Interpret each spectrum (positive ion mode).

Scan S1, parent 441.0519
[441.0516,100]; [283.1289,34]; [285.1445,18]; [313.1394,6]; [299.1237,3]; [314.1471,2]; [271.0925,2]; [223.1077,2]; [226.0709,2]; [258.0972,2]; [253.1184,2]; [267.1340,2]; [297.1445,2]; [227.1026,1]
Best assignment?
No confident match or formula. Retention 2.3 min.

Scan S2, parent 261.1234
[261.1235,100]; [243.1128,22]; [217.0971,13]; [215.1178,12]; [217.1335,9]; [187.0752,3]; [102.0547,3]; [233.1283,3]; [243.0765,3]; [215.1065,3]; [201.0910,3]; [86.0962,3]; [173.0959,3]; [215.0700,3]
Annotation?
Ion formula C14H17N2O3+; adduct and structure open. Confidence 1.00. Retention 2.3 min.
Fragment ions: 86.0962 C5H12N+; 102.0547 C4H8NO2+; 173.0959 C12H13O+ loss of C2H4N2O2; 187.0752 C12H11O2+ loss of C2H6N2O; 201.0910 C13H13O2+ loss of CH4N2O; 215.0700 C13H11O3+ loss of CH6N2; 215.1178 C13H15N2O+ loss of CH2O2; 217.0971 C12H13N2O2+ loss of C2H4O; 217.1335 C13H17N2O+ loss of CO2; 233.1283 C13H17N2O2+ loss of CO; 243.1128 C14H15N2O2+ loss of H2O; 261.1235 C14H17N2O3+ precursor

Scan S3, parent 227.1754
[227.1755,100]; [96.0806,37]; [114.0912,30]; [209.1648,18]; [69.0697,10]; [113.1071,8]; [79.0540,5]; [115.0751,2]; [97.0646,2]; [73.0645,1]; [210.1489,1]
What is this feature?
Ion formula C12H23N2O2+; adduct and structure open. Confidence 0.99. Retention 2.4 min.
Fragment ions: 69.0697 C5H9+; 79.0540 C6H7+; 96.0806 C6H10N+; 97.0646 C6H9O+; 113.1071 C6H13N2+; 114.0912 C6H12NO+; 115.0751 C6H11O2+; 209.1648 C12H21N2O+ loss of H2O; 227.1755 C12H23N2O2+ precursor

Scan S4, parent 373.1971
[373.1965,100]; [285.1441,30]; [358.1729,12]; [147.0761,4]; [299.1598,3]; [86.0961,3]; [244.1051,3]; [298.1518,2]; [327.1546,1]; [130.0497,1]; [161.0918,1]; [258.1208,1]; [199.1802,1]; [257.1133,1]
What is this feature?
Likely formula C17H28N2O7 ([M+H]+, ion C17H29N2O7+). Confidence 0.94. Retention 2.4 min.
Fragment ions: 86.0961 C5H12N+; 130.0497 C5H8NO3+; 147.0761 C5H11N2O3+; 285.1441 C13H21N2O5+ loss of C4H8O2; 299.1598 C14H23N2O5+ loss of C3H6O2; 327.1546 C15H23N2O6+ loss of C2H6O; 358.1729 C16H26N2O7+•; 373.1965 C17H29N2O7+ precursor

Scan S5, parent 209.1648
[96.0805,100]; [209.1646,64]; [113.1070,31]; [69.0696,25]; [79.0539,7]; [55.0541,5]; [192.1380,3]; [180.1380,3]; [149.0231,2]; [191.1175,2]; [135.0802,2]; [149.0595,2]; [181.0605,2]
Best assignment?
Ion formula C12H21N2O+; adduct and structure open. Confidence 0.99. Retention 2.4 min.
Fragment ions: 55.0541 C4H7+; 69.0696 C5H9+; 79.0539 C6H7+; 96.0805 C6H10N+; 113.1070 C6H13N2+ loss of C6H8O; 209.1646 C12H21N2O+ precursor

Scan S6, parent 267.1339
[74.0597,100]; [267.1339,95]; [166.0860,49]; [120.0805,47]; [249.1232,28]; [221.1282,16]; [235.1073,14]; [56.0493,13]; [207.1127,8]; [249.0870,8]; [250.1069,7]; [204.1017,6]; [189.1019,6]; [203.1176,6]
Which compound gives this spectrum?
Tentative: H-Thr-Phe-OH (C13H18N2O4, [M+H]+), CC(O)C(N)C(=O)NC(Cc1ccccc1)C(=O)O, or a close isomer. Compound class: Carboxylic acids and derivatives. Retention 2.4 min.
Fragment ions: 56.0493 C3H6N+; 74.0597 C3H8NO+; 120.0805 C8H10N+; 166.0860 C9H12NO2+; 203.1176 C12H15N2O+ loss of CH2O2 + H2O; 221.1282 C12H17N2O2+ loss of CH2O2; 249.1232 C13H17N2O3+ loss of H2O; 267.1339 C13H19N2O4+ precursor

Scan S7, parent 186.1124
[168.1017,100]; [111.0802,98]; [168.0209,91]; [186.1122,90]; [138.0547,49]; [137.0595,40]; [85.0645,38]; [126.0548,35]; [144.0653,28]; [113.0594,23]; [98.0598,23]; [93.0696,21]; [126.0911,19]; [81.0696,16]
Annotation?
Ion formula C9H16NO3+; adduct and structure open. Confidence 0.99. Retention 2.4 min.
Fragment ions: 81.0696 C6H9+; 85.0645 C5H9O+; 93.0696 C7H9+ loss of C2H7NO3; 98.0598 C5H8NO+ loss of C4H8O2; 111.0802 C7H11O+ loss of C2H5NO2; 113.0594 C6H9O2+ loss of C3H7NO; 126.0548 C6H8NO2+ loss of C3H8O; 126.0911 C7H12NO+ loss of C2H4O2; 137.0595 C8H9O2+ loss of CH7NO; 138.0547 C7H8NO2+ loss of C2H8O; 144.0653 C6H10NO3+ loss of C3H6; 168.1017 C9H14NO2+ loss of H2O; 186.1122 C9H16NO3+ precursor

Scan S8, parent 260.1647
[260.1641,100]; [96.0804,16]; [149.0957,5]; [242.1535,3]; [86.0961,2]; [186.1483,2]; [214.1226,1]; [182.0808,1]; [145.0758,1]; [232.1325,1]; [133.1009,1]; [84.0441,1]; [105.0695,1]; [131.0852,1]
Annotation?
Ion formula C16H22NO2+; adduct and structure open. Confidence 0.99. Retention 2.4 min.
Fragment ions: 84.0441 C4H6NO+; 86.0961 C5H12N+; 96.0804 C6H10N+; 105.0695 C8H9+; 131.0852 C10H11+; 133.1009 C10H13+; 149.0957 C10H13O+; 214.1226 C14H16NO+ loss of C2H6O; 232.1325 C14H18NO2+ loss of C2H4; 242.1535 C16H20NO+ loss of H2O; 260.1641 C16H22NO2+ precursor

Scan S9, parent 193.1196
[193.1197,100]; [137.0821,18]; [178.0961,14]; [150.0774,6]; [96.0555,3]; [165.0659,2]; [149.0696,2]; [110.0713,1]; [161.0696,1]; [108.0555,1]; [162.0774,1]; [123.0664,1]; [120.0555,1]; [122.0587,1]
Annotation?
Likely formula C8H12N6 ([M+H]+, ion C8H13N6+). Confidence 0.99. Retention 2.4 min.
Fragment ions: 96.0555 C4H6N3+ loss of C4H7N3; 108.0555 C5H6N3+ loss of C3H7N3; 110.0713 C5H8N3+ loss of C3H5N3; 137.0821 C6H9N4+ loss of C2H4N2; 149.0696 C6H7N5+•; 150.0774 C6H8N5+ loss of C2H5N; 178.0961 C7H10N6+•; 193.1197 C8H13N6+ precursor

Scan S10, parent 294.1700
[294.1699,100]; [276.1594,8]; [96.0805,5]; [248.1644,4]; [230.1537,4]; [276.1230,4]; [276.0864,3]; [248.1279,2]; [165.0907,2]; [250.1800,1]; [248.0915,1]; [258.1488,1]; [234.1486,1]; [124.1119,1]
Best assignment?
Ion formula C16H24NO4+; adduct and structure open. Confidence 1.00. Retention 2.5 min.
Fragment ions: 96.0805 C6H10N+; 124.1119 C8H14N+; 165.0907 C10H13O2+; 230.1537 C15H20NO+ loss of CH2O2 + H2O; 234.1486 C14H20NO2+ loss of C2H4O2; 248.1279 C14H18NO3+ loss of C2H6O; 248.1644 C15H22NO2+ loss of CH2O2; 250.1800 C15H24NO2+ loss of CO2; 258.1488 C16H20NO2+ loss of 2 H2O; 276.1594 C16H22NO3+ loss of H2O; 294.1699 C16H24NO4+ precursor

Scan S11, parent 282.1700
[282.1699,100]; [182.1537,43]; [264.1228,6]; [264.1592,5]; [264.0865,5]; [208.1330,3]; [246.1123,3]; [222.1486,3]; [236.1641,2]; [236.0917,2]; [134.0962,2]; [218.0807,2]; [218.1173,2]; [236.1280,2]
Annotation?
Ion formula C15H24NO4+; adduct and structure open. Confidence 1.00. Retention 2.5 min.
Fragment ions: 134.0962 C9H12N+; 182.1537 C11H20NO+; 208.1330 C12H18NO2+ loss of C3H6O2; 222.1486 C13H20NO2+ loss of C2H4O2; 236.1641 C14H22NO2+ loss of CH2O2; 264.1592 C15H22NO3+ loss of H2O; 282.1699 C15H24NO4+ precursor

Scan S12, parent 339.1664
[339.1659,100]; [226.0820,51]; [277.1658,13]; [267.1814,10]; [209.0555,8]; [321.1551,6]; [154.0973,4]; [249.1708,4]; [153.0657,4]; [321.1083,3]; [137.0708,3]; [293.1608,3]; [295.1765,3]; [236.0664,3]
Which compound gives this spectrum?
Tentative composition C15H23N4O5+. Confidence 0.81. Retention 2.5 min.
Fragment ions: 137.0708 C7H9N2O+; 153.0657 C7H9N2O2+; 154.0973 C7H12N3O+; 209.0555 C9H9N2O4+; 226.0820 C9H12N3O4+; 236.0664 C10H10N3O4+; 249.1708 C13H21N4O+ loss of C2H2O4; 267.1814 C13H23N4O2+ loss of C2O3; 277.1658 C14H21N4O2+ loss of CH2O3; 293.1608 C14H21N4O3+ loss of CH2O2; 295.1765 C14H23N4O3+ loss of CO2; 321.1551 C15H21N4O4+ loss of H2O; 339.1659 C15H23N4O5+ precursor

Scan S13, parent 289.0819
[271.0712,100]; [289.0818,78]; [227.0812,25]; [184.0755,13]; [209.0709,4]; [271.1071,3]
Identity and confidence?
Tentative composition C14H13N2O5+. Possibly formed in the source. Confidence 0.54. Retention 2.5 min.
Fragment ions: 184.0755 C12H10NO+; 227.0812 C13H11N2O2+ loss of CH2O3; 271.0712 C14H11N2O4+ loss of H2O; 289.0818 C14H13N2O5+ precursor

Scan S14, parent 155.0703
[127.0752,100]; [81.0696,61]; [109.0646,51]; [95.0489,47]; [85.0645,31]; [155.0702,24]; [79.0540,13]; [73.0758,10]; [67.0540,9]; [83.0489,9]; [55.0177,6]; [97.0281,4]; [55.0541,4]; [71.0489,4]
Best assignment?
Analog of 4-hydroxyphenylacetic acid (O=C(O)Cc1ccc(O)cc1); mass difference +2.0157, +H2. That gives C8H10O3 ([M+H]+). The scaffold is a hypothesis. Retention 2.5 min.
Fragment ions: 55.0541 C4H7+; 71.0489 C4H7O+ loss of C4H4O2; 79.0540 C6H7+ loss of C2H4O3; 81.0696 C6H9+ loss of C2H2O3; 83.0489 C5H7O+ loss of C3H4O2; 85.0645 C5H9O+ loss of C3H2O2; 95.0489 C6H7O+ loss of C2H4O2; 109.0646 C7H9O+ loss of CH2O2; 127.0752 C7H11O2+ loss of CO; 155.0702 C8H11O3+ precursor

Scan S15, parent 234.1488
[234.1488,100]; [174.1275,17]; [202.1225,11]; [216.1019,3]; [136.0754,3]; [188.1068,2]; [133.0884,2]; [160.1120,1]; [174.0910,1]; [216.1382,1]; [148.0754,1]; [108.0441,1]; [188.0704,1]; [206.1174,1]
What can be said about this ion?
Ion formula C14H20NO2+; adduct and structure open. Confidence 1.00. Retention 2.5 min.
Fragment ions: 108.0441 C6H6NO+; 136.0754 C8H10NO+ loss of C6H10O; 148.0754 C9H10NO+ loss of C5H10O; 160.1120 C11H14N+ loss of C3H6O2; 174.0910 C11H12NO+ loss of C3H8O; 174.1275 C12H16N+ loss of C2H4O2; 188.1068 C12H14NO+ loss of C2H6O; 202.1225 C13H16NO+ loss of CH4O; 206.1174 C12H16NO2+ loss of C2H4; 216.1382 C14H18NO+ loss of H2O; 234.1488 C14H20NO2+ precursor

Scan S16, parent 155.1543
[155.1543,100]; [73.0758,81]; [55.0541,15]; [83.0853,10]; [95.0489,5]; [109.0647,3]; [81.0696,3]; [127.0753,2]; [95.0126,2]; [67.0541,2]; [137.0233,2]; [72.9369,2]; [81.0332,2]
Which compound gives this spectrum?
Ion formula C9H19N2+; adduct and structure open. Likely class: Organonitrogen compounds. Confidence 0.99. Retention 2.6 min.
Fragment ions: 55.0541 C4H7+; 73.0758 C3H9N2+ loss of C6H10; 83.0853 C6H11+ loss of C3H8N2; 155.1543 C9H19N2+ precursor

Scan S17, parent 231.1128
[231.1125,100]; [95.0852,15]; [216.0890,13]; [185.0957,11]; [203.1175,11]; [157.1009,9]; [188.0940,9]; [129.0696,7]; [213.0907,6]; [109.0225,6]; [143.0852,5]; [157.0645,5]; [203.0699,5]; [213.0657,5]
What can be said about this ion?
Ion formula C13H15N2O2+; adduct and structure open. Confidence 0.99. Retention 2.6 min.
Fragment ions: 95.0852 C7H11+; 129.0696 C10H9+; 143.0852 C11H11+ loss of C2H4N2O2; 157.0645 C11H9O+ loss of C2H6N2O; 157.1009 C12H13+ loss of CH2N2O2; 188.0940 C11H12N2O+•; 203.1175 C12H15N2O+ loss of CO; 216.0890 C12H12N2O2+•; 231.1125 C13H15N2O2+ precursor

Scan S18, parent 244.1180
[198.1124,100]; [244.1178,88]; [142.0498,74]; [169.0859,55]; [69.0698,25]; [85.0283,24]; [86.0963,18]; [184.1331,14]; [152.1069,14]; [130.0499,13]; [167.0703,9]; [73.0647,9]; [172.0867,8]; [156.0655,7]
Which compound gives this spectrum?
Likely formula C11H17NO5 ([M+H]+, ion C11H18NO5+). Likely class: Carboxylic acids and derivatives. Confidence 0.82. Retention 2.6 min.
Fragment ions: 69.0698 C5H9+; 73.0647 C4H9O+; 85.0283 C4H5O2+; 86.0963 C5H12N+; 130.0499 C5H8NO3+; 142.0498 C6H8NO3+; 152.1069 C9H14NO+ loss of C2H4O4; 156.0655 C7H10NO3+ loss of C4H8O2; 167.0703 C9H11O3+ loss of C2H7NO2; 169.0859 C9H13O3+ loss of C2H5NO2; 198.1124 C10H16NO3+ loss of CH2O2; 244.1178 C11H18NO5+ precursor
Candidates for C11H17NO5 [M+H]+, with the chance of each: CC(C)CC(C(=O)O)N1CC(C(=O)O)CC1=O 0.37; CCC(C)C(C(=O)O)N1CC(C(=O)O)CC1=O 0.05; none of these 0.58

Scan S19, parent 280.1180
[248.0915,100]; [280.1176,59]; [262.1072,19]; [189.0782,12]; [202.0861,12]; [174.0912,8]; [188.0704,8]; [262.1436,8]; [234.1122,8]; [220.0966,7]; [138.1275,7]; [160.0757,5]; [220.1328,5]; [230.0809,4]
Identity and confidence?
Ion formula C14H18NO5+; adduct and structure open. Confidence 1.00. Retention 2.6 min.
Fragment ions: 160.0757 C10H10NO+; 174.0912 C11H12NO+; 188.0704 C11H10NO2+ loss of C3H8O3; 189.0782 C11H11NO2+•; 202.0861 C12H12NO2+ loss of C2H6O3; 220.0966 C12H14NO3+ loss of C2H4O2; 230.0809 C13H12NO3+ loss of CH6O2; 234.1122 C13H16NO3+ loss of CH2O2; 248.0915 C13H14NO4+ loss of CH4O; 262.1072 C14H16NO4+ loss of H2O; 280.1176 C14H18NO5+ precursor

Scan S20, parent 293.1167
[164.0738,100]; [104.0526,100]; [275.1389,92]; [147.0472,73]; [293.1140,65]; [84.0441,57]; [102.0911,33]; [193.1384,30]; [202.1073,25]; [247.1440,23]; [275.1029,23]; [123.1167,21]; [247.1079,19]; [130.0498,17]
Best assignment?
Likely formula C11H20N2O5S ([M+H]+, ion C11H21N2O5S+). Likely class: Carboxylic acids and derivatives. Confidence 0.99. Retention 2.7 min.
Fragment ions: 84.0441 C4H6NO+; 102.0911 C5H12NO+; 104.0526 C4H10NS+; 123.1167 C9H15+; 130.0498 C5H8NO3+; 147.0472 C6H11O2S+; 164.0738 C6H14NO2S+; 202.1073 C9H16NO4+ loss of C2H5NOS; 293.1140 C11H21N2O5S+ precursor
Candidates for C11H20N2O5S [M+H]+, with the chance of each: COC(=O)C(CCSC)NC(=O)CCC(N)C(=O)O (in silico) 0.16; none of these 0.84

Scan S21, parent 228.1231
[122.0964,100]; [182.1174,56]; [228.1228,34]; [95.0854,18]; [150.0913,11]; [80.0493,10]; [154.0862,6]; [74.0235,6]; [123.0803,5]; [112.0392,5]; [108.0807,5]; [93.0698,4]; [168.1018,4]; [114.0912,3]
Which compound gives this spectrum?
Level 3: related to the [M+H]+ ion of kainic acid, C=C(C)C1CNC(C(=O)O)C1CC(=O)O, with +CH2 (+14.0157 Da). So [M+H]+ of C11H17NO4. The link is tentative. Retention 2.7 min.
Fragment ions: 74.0235 C2H4NO2+; 80.0493 C5H6N+; 93.0698 C7H9+; 95.0854 C7H11+; 108.0807 C7H10N+; 112.0392 C5H6NO2+; 122.0964 C8H12N+; 123.0803 C8H11O+; 150.0913 C9H12NO+ loss of C2H6O3; 154.0862 C8H12NO2+ loss of C3H6O2; 168.1018 C9H14NO2+ loss of C2H4O2; 182.1174 C10H16NO2+ loss of CH2O2; 228.1228 C11H18NO4+ precursor

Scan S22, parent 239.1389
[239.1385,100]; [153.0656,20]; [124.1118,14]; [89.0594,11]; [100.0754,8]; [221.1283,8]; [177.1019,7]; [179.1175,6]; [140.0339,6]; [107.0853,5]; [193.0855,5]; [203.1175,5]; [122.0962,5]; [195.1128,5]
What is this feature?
Likely formula C12H18N2O3 ([M+H]+, ion C12H19N2O3+). Confidence 0.75. Retention 2.7 min.
Fragment ions: 100.0754 C5H10NO+; 107.0853 C8H11+; 122.0962 C8H12N+; 124.1118 C8H14N+; 140.0339 C6H6NO3+ loss of C6H13N; 153.0656 C7H9N2O2+ loss of C5H10O; 177.1019 C10H13N2O+ loss of C2H6O2; 179.1175 C10H15N2O+ loss of C2H4O2; 193.0855 C11H13O3+ loss of CH6N2; 195.1128 C10H15N2O2+ loss of C2H4O; 203.1175 C12H15N2O+ loss of 2 H2O; 221.1283 C12H17N2O2+ loss of H2O; 239.1385 C12H19N2O3+ precursor

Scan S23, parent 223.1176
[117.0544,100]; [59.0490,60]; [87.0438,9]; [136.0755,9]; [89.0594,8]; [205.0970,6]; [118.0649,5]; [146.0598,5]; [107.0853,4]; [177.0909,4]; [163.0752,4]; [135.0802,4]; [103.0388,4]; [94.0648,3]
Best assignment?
Likely formula C9H18O6 ([M+H]+, ion C9H19O6+). Confidence 0.99. Retention 2.8 min.
Fragment ions: 59.0490 C3H7O+; 87.0438 C4H7O2+; 89.0594 C4H9O2+; 107.0853 C8H11+; 117.0544 C5H9O3+

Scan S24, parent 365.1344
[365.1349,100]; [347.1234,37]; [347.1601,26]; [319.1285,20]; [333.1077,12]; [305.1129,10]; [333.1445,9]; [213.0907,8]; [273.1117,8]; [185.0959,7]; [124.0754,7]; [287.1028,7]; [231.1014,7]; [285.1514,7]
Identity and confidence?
Ion formula C17H21N2O7+; adduct and structure open. Confidence 0.95. Retention 2.8 min.
Fragment ions: 124.0754 C7H10NO+; 185.0959 C13H13O+; 213.0907 C14H13O2+; 231.1014 C14H15O3+; 273.1117 C16H17O4+ loss of CH4N2O3; 287.1028 C15H15N2O4+ loss of C2H6O3; 305.1129 C15H17N2O5+ loss of C2H4O2; 319.1285 C16H19N2O5+ loss of CH2O2; 333.1077 C16H17N2O6+ loss of CH4O; 347.1234 C17H19N2O6+ loss of H2O; 365.1349 C17H21N2O7+ precursor

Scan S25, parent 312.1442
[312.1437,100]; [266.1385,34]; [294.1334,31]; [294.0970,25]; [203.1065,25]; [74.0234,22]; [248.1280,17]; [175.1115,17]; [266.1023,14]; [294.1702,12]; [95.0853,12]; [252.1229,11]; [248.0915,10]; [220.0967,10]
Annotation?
Likely formula C15H21NO6 ([M+H]+, ion C15H22NO6+). Confidence 0.91. Retention 2.9 min.
Fragment ions: 74.0234 C2H4NO2+; 95.0853 C7H11+; 175.1115 C12H15O+; 203.1065 C13H15O2+; 220.0967 C12H14NO3+ loss of C3H8O3; 248.0915 C13H14NO4+ loss of C2H8O2; 248.1280 C14H18NO3+ loss of CH2O2 + H2O; 252.1229 C13H18NO4+ loss of C2H4O2; 266.1023 C13H16NO5+ loss of C2H6O; 266.1385 C14H20NO4+ loss of CH2O2; 294.1334 C15H20NO5+ loss of H2O; 312.1437 C15H22NO6+ precursor

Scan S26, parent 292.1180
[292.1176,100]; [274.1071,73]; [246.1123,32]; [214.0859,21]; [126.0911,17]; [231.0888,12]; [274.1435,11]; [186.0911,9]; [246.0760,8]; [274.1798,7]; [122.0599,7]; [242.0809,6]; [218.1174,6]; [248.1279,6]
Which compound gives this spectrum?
Ion formula C15H18NO5+; adduct and structure open. Confidence 1.00. Retention 2.9 min.
Fragment ions: 122.0599 C7H8NO+; 126.0911 C7H12NO+; 186.0911 C12H12NO+; 214.0859 C13H12NO2+ loss of C2H6O3; 218.1174 C13H16NO2+ loss of C2H2O3; 231.0888 C13H13NO3+•; 242.0809 C14H12NO3+ loss of CH6O2; 246.0760 C13H12NO4+ loss of C2H6O; 246.1123 C14H16NO3+ loss of CH2O2; 248.1279 C14H18NO3+ loss of CO2; 274.1071 C15H16NO4+ loss of H2O; 292.1176 C15H18NO5+ precursor

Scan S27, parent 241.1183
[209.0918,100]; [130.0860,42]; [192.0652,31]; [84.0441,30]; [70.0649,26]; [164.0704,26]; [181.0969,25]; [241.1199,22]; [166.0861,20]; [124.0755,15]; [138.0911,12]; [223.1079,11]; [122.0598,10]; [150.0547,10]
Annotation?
Ion formula C11H17N2O4+; adduct and structure open. Likely class: Carboxylic acids and derivatives. Possibly formed in the source. Confidence 1.00. Retention 2.9 min.
Fragment ions: 70.0649 C4H8N+; 84.0441 C4H6NO+; 122.0598 C7H8NO+; 124.0755 C7H10NO+; 130.0860 C6H12NO2+; 138.0911 C8H12NO+; 150.0547 C8H8NO2+ loss of C3H9NO2; 164.0704 C9H10NO2+ loss of C2H7NO2; 166.0861 C9H12NO2+ loss of C2H5NO2; 181.0969 C9H13N2O2+ loss of C2H4O2; 192.0652 C10H10NO3+ loss of CH7NO; 209.0918 C10H13N2O3+ loss of CH4O; 223.1079 C11H15N2O3+ loss of H2O; 241.1199 C11H17N2O4+ precursor

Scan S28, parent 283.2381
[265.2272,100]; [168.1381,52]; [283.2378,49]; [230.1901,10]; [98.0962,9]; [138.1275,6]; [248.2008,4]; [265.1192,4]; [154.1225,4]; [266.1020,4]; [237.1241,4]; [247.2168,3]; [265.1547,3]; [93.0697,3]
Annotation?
Ion formula C16H31N2O2+; adduct and structure open. Confidence 0.91. Retention 2.9 min.
Fragment ions: 98.0962 C6H12N+; 138.1275 C9H16N+; 168.1381 C10H18NO+; 230.1901 C16H24N+ loss of 2 H2O + NH3; 248.2008 C16H26NO+ loss of H2O + NH3; 265.2272 C16H29N2O+ loss of H2O; 283.2378 C16H31N2O2+ precursor

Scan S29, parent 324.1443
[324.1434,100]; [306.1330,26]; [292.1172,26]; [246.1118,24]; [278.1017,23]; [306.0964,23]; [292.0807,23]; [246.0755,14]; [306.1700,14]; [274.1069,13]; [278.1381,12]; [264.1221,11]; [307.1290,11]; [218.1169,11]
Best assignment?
Likely formula C16H21NO6 ([M+H]+, ion C16H22NO6+). Confidence 0.81. Retention 2.9 min.
Fragment ions: 218.1169 C13H16NO2+; 246.0755 C13H12NO4+ loss of C3H10O2; 246.1118 C14H16NO3+ loss of C2H6O3; 264.1221 C14H18NO4+ loss of C2H4O2; 274.1069 C15H16NO4+ loss of CH6O2; 278.1017 C14H16NO5+ loss of C2H6O; 278.1381 C15H20NO4+ loss of CH2O2; 292.1172 C15H18NO5+ loss of CH4O; 306.1330 C16H20NO5+ loss of H2O; 324.1434 C16H22NO6+ precursor

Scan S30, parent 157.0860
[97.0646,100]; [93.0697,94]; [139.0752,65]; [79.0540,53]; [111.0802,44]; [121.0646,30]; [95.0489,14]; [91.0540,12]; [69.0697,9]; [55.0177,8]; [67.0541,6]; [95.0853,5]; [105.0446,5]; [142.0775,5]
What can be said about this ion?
Ion formula C8H13O3+; adduct and structure open. Confidence 1.00. Retention 2.9 min.
Fragment ions: 55.0177 C3H3O+; 67.0541 C5H7+ loss of C3H6O3; 69.0697 C5H9+ loss of C3H4O3; 79.0540 C6H7+ loss of C2H6O3; 91.0540 C7H7+ loss of CH6O3; 93.0697 C7H9+ loss of CH2O2 + H2O; 95.0489 C6H7O+ loss of C2H6O2; 95.0853 C7H11+ loss of CH2O3; 97.0646 C6H9O+ loss of C2H4O2; 111.0802 C7H11O+ loss of CH2O2; 121.0646 C8H9O+ loss of 2 H2O; 139.0752 C8H11O2+ loss of H2O

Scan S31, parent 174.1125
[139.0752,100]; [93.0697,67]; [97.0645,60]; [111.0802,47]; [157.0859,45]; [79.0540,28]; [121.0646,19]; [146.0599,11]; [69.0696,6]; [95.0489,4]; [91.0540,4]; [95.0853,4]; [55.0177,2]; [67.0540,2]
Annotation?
Likely formula C8H12O3 ([M+NH4]+, ion C8H16NO3+). Confidence 0.93. Retention 2.9 min.
Fragment ions: 69.0696 C5H9+; 79.0540 C6H7+ loss of C2H9NO3; 93.0697 C7H9+ loss of CH7NO3; 95.0489 C6H7O+ loss of C2H9NO2; 97.0645 C6H9O+ loss of C2H7NO2; 111.0802 C7H11O+ loss of CH5NO2; 121.0646 C8H9O+ loss of 2 H2O + NH3; 139.0752 C8H11O2+ loss of H2O + NH3; 157.0859 C8H13O3+ loss of NH3

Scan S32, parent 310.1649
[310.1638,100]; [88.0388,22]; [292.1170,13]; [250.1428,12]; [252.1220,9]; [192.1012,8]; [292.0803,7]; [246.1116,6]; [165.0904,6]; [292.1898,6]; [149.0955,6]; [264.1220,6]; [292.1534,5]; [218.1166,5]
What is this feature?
Ion formula C16H24NO5+; adduct and structure open. Confidence 0.91. Retention 2.9 min.
Fragment ions: 88.0388 C3H6NO2+; 149.0955 C10H13O+; 165.0904 C10H13O2+; 192.1012 C11H14NO2+; 218.1166 C13H16NO2+ loss of C3H8O3; 246.1116 C14H16NO3+ loss of C2H8O2; 250.1428 C14H20NO3+ loss of C2H4O2; 252.1220 C13H18NO4+ loss of C3H6O; 264.1220 C14H18NO4+ loss of C2H6O; 292.1534 C16H22NO4+ loss of H2O; 310.1638 C16H24NO5+ precursor

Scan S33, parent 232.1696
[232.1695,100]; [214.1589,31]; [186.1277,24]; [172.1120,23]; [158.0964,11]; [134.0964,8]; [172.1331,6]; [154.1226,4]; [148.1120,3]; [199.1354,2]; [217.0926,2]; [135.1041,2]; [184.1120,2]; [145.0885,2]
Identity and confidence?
Likely formula C15H21NO ([M+H]+, ion C15H22NO+). Confidence 0.83. Retention 2.9 min.
Fragment ions: 134.0964 C9H12N+ loss of C6H10O; 148.1120 C10H14N+ loss of C5H8O; 154.1226 C9H16NO+ loss of C6H6; 158.0964 C11H12N+ loss of C4H10O; 172.1120 C12H14N+ loss of C3H8O; 184.1120 C13H14N+ loss of C2H8O; 186.1277 C13H16N+ loss of C2H6O; 214.1589 C15H20N+ loss of H2O; 232.1695 C15H22NO+ precursor

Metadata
MS platform: Orbitrap Fusion Lumos
Study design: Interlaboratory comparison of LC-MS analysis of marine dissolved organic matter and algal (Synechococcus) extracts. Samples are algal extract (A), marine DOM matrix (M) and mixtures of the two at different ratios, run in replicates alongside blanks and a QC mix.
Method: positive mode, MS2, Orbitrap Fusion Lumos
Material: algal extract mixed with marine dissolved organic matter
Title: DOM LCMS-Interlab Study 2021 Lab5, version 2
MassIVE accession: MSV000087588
